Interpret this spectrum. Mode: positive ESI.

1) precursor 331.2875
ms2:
- [111.116, 4, "C8H15+"]
- [119.084, 5, "C9H11+"]
- [131.108, 6, "C7H15O2+"]
- [137.127, 4]
- [139.147, 5, "C10H19+"]
- [151.144, 5]
- [174.167, 4]
- [179.140, 5]
- [179.180, 5, "C13H23+"]
- [221.223, 14]
- [237.979, 5]
- [239.237, 66, "C16H31O+ (C3H8O3 lost)"]
- [240.239, 14]
- [257.244, 12]
- [258.243, 9]
- [271.136, 4]
- [274.248, 5]
- [275.250, 5]
- [294.910, 5]
- [313.273, 100, "C19H37O3+ (H2O lost)"]
- [314.277, 34]
- [315.283, 5]
- [329.198, 4]
ID: Ion C19H39O4+, likely [M+H]+ of C19H38O4; structure open. RT 8.0 min.

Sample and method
Species: Cyanobacteria
MS platform: maXis
Preparation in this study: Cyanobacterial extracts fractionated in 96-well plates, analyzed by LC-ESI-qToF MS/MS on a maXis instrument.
Sample: method: LC-ESI-qToF MS/MS, maXis
Data set: Cyanobacteria
Accession: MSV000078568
